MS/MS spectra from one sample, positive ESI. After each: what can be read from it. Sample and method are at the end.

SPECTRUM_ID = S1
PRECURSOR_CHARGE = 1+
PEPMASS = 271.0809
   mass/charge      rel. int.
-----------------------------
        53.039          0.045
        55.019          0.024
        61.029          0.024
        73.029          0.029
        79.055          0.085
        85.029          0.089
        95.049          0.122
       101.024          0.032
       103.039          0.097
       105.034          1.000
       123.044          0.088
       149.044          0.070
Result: Ion C12H15O7+, likely [M+H]+ of C12H14O7; structure open. Energy setting: 27.5.
Peak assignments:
  53.039 C4H5+
  79.055 C6H7+
  85.029 C4H5O2+
  95.049 C6H7O+
  103.039 C4H7O3+
  105.034 C7H5O+
  123.044 C7H7O2+
  149.044 C5H9O5+

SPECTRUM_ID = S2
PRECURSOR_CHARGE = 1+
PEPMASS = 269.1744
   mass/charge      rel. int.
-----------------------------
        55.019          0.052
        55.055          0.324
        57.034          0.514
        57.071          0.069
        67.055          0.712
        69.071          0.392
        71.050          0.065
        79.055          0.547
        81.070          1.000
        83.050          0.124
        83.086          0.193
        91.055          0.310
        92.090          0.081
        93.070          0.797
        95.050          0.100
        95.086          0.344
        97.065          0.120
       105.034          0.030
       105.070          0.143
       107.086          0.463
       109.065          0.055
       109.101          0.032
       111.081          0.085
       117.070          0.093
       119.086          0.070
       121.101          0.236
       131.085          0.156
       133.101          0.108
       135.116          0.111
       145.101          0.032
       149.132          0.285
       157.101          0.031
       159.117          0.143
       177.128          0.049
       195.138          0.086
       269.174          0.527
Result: The ion is C15H25O4+. Energy setting: 27.5.
Peak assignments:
  55.019 C3H3O+
  55.055 C4H7+
  57.034 C3H5O+
  57.071 C4H9+
  67.055 C5H7+
  69.071 C5H9+
  71.050 C4H7O+
  79.055 C6H7+
  81.070 C6H9+
  83.050 C5H7O+
  83.086 C6H11+
  91.055 C7H7+
  93.070 C7H9+
  95.050 C6H7O+
  95.086 C7H11+
  97.065 C6H9O+
  105.070 C8H9+
  107.086 C8H11+
  109.065 C7H9O+
  111.081 C7H11O+
  117.070 C9H9+
  119.086 C9H11+
  121.101 C9H13+
  131.085 C10H11+
  133.101 C10H13+
  135.116 C10H15+
  149.132 C11H17+
  159.117 C12H15+
  177.128 C12H17O+ loss of C3H8O3
  195.138 C12H19O2+ loss of C3H6O2
  269.174 C15H25O4+ (precursor)

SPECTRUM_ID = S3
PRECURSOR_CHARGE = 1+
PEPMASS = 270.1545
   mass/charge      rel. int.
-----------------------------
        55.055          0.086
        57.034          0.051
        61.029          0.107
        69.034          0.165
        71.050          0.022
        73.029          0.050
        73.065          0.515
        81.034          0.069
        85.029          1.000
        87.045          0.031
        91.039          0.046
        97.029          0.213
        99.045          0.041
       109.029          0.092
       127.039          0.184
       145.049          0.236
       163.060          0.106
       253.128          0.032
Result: Ion C10H24NO7+, likely [M+NH4]+ of C10H20O7; structure open. Energy setting: 27.5.
Ranked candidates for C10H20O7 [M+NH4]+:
  0.08 2,3-Butanediol glucoside, CC(O)C(C)OC1OC(CO)C(O)C(O)C1O
  0.05 2-(3-hydroxybutoxy)-6-(hydroxymethyl)oxane-3,4,5-triol, CC(O)CCOC1OC(CO)C(O)C(O)C1O
  0.87 not listed
Peak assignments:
  55.055 C4H7+
  57.034 C3H5O+
  61.029 C2H5O2+
  69.034 C4H5O+
  73.029 C3H5O2+
  73.065 C4H9O+
  81.034 C5H5O+
  85.029 C4H5O2+
  91.039 C3H7O3+
  97.029 C5H5O2+
  99.045 C5H7O2+
  109.029 C6H5O2+
  127.039 C6H7O3+
  145.049 C6H9O4+

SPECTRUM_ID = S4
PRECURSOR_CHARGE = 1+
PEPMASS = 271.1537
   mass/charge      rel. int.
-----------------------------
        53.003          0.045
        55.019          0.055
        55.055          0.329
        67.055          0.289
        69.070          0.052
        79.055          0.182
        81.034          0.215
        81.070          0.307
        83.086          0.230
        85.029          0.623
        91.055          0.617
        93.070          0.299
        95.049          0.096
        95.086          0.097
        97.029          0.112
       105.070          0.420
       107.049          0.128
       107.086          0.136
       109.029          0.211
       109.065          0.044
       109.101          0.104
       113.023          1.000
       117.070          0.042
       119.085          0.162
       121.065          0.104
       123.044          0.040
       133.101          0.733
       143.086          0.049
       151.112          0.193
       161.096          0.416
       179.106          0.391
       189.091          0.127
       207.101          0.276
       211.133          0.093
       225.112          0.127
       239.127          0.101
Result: Ion C14H23O5+, likely [M+H]+ of C14H22O5; structure open. Energy setting: 27.5.
Ranked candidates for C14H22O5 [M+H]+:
  0.27 dimethyl 4-oxododec-2-enedioate, COC(=O)C=CC(=O)CCCCCCCC(=O)OC
  0.73 not listed
Peak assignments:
  53.003 C3HO+
  55.019 C3H3O+
  55.055 C4H7+
  67.055 C5H7+
  69.070 C5H9+
  79.055 C6H7+
  81.034 C5H5O+
  81.070 C6H9+
  83.086 C6H11+
  85.029 C4H5O2+
  91.055 C7H7+
  93.070 C7H9+
  95.049 C6H7O+
  95.086 C7H11+
  97.029 C5H5O2+
  105.070 C8H9+
  107.049 C7H7O+
  107.086 C8H11+
  109.029 C6H5O2+
  109.065 C7H9O+
  109.101 C8H13+
  113.023 C5H5O3+
  117.070 C9H9+
  119.085 C9H11+
  121.065 C8H9O+
  123.044 C7H7O2+
  133.101 C10H13+
  143.086 C11H11+
  151.112 C10H15O+
  161.096 C11H13O+
  179.106 C11H15O2+ loss of C3H8O3
  189.091 C12H13O2+ loss of C2H10O3
  207.101 C12H15O3+ loss of C2H8O2
  211.133 C12H19O3+ loss of C2H4O2
  225.112 C12H17O4+ loss of C2H6O
  239.127 C13H19O4+ loss of CH4O

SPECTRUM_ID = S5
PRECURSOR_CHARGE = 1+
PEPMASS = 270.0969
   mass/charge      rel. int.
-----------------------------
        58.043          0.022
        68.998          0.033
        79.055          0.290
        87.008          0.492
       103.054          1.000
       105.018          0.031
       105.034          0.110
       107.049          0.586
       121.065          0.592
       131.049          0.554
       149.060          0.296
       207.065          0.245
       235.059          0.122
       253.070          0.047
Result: The ion is C12H16NO6+. Energy setting: 27.5.
Peak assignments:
  79.055 C6H7+
  87.008 C3H3O3+
  103.054 C8H7+
  105.034 C7H5O+
  107.049 C7H7O+
  121.065 C8H9O+
  131.049 C9H7O+
  149.060 C9H9O2+
  207.065 C11H11O4+ loss of CH5NO2
  235.059 C12H11O5+ loss of H2O + NH3

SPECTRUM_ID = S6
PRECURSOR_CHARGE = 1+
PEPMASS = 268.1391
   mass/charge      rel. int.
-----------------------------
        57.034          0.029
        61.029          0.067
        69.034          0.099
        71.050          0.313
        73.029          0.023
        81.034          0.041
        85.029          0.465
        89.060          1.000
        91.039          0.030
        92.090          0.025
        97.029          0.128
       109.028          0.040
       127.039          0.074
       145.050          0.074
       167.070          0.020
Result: Ion C10H22NO7+, likely [M+NH4]+ of C10H18O7; structure open. Energy setting: 27.5.
Ranked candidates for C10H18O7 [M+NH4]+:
  0.05 CC(=O)CCOC1OC(CO)C(O)C(O)C1O (in silico)
  0.04 3,4-epoxybutyl-alpha-glucopyranoside, OCC1OC(OCCC2CO2)C(O)C(O)C1O
  0.03 CC(=O)C(C)OC1OC(CO)C(O)C(O)C1O (in silico)
  0.88 not listed
Peak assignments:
  61.029 C2H5O2+
  69.034 C4H5O+
  71.050 C4H7O+
  81.034 C5H5O+
  85.029 C4H5O2+
  89.060 C4H9O2+
  97.029 C5H5O2+
  109.028 C6H5O2+
  127.039 C6H7O3+
  145.050 C6H9O4+

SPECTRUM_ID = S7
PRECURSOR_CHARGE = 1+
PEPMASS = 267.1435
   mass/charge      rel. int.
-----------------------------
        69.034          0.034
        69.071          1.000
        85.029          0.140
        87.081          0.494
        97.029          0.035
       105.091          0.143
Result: Ion C11H23O7+, likely [M+H]+ of C11H22O7; structure open. Class: Fatty Acyls. Energy setting: 27.5.
Peak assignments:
  69.071 C5H9+
  85.029 C4H5O2+
  87.081 C5H11O+
  105.091 C5H13O2+

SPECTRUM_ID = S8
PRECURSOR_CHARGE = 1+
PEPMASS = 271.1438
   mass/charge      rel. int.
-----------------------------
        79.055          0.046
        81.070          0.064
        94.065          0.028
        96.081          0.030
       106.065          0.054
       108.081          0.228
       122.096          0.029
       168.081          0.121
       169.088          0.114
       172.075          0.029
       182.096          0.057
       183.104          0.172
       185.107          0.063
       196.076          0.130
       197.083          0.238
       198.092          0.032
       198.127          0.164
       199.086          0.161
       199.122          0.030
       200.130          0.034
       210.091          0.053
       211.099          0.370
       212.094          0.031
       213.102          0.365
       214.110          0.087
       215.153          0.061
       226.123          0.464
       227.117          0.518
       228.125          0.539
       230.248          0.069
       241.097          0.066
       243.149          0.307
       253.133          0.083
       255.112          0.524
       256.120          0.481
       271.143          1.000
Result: Ion C16H19N2O2+, likely [M+H]+ of C16H18N2O2; structure open. Energy setting: 27.5.
Peak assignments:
  79.055 C6H7+
  81.070 C6H9+
  94.065 C6H8N+
  96.081 C6H10N+
  106.065 C7H8N+
  108.081 C7H10N+
  122.096 C8H12N+
  168.081 C12H10N+
  169.088 C12H11N+•
  172.075 C11H10NO+ loss of C5H9NO
  182.096 C13H12N+ loss of C3H7NO2
  183.104 C13H13N+•
  185.107 C12H13N2+ loss of C4H6O2
  196.076 C13H10NO+ loss of C3H9NO
  197.083 C13H11NO+•
  198.092 C13H12NO+ loss of C3H7NO
  198.127 C14H16N+ loss of C2H3NO2
  199.086 C12H11N2O+ loss of C4H8O
  199.122 C13H15N2+ loss of C3H4O2
  210.091 C14H12NO+ loss of C2H7NO
  211.099 C14H13NO+•
  213.102 C13H13N2O+ loss of C3H6O
  214.110 C13H14N2O+•
  226.123 C15H16NO+ loss of CH3NO
  227.117 C14H15N2O+ loss of C2H4O
  228.125 C14H16N2O+•
  241.097 C14H13N2O2+ loss of C2H6
  243.149 C15H19N2O+ loss of CO
  253.133 C16H17N2O+ loss of H2O
  255.112 C15H15N2O2+ loss of CH4
  256.120 C15H16N2O2+•
  271.143 C16H19N2O2+ (precursor)

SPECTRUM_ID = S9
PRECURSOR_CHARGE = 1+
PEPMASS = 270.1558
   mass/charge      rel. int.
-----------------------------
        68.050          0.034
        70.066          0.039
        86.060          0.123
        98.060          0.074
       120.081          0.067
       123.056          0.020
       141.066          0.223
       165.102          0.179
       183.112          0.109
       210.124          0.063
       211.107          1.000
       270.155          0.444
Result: Ion C11H20N5O3+, likely [M+H]+ of C11H19N5O3; structure open. Class: Carboxylic acids and derivatives. Energy setting: 27.5.
Ranked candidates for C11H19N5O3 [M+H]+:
  0.20 N=C(N)NCCCC1NC(=O)C2CC(O)CN2C1=O (in silico)
  0.80 not listed
Peak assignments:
  86.060 C4H8NO+
  98.060 C5H8NO+
  120.081 C8H10N+
  141.066 C6H9N2O2+
  165.102 C9H13N2O+
  183.112 C9H15N2O2+ loss of C2H5N3O
  210.124 C10H16N3O2+ loss of CH4N2O
  211.107 C10H15N2O3+ loss of CH5N3
  270.155 C11H20N5O3+ (precursor)

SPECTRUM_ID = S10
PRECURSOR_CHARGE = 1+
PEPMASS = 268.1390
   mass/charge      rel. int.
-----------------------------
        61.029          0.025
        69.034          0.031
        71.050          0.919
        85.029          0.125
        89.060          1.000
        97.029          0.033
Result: Ion C10H22NO7+, likely [M+NH4]+ of C10H18O7; structure open. Energy setting: 27.5.
Ranked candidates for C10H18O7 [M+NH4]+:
  0.05 CC(=O)CCOC1OC(CO)C(O)C(O)C1O (in silico)
  0.04 3,4-epoxybutyl-alpha-glucopyranoside, OCC1OC(OCCC2CO2)C(O)C(O)C1O
  0.03 CC(=O)C(C)OC1OC(CO)C(O)C(O)C1O (in silico)
  0.88 not listed
Peak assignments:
  71.050 C4H7O+
  85.029 C4H5O2+
  89.060 C4H9O2+

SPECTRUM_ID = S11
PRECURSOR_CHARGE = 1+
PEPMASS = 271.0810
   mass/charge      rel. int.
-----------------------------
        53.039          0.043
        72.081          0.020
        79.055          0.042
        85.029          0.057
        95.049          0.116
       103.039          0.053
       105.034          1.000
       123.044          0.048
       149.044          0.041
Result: Ion C12H15O7+, likely [M+H]+ of C12H14O7; structure open. Energy setting: 27.5.
Peak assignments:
  53.039 C4H5+
  79.055 C6H7+
  85.029 C4H5O2+
  95.049 C6H7O+
  103.039 C4H7O3+
  105.034 C7H5O+
  123.044 C7H7O2+
  149.044 C5H9O5+

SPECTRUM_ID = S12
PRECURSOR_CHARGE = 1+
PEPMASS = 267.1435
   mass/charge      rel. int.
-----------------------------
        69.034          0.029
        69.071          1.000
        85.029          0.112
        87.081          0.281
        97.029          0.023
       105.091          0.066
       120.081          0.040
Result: Ion C11H23O7+, likely [M+H]+ of C11H22O7; structure open. Class: Fatty Acyls. Energy setting: 27.5.
Peak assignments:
  69.071 C5H9+
  85.029 C4H5O2+
  87.081 C5H11O+
  105.091 C5H13O2+

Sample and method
Organism listed for the study: Prunus persica
Acquired on: Q Exactive
Project: Reference metabolome of Prunus persica, several tissues, redundant spectra removed
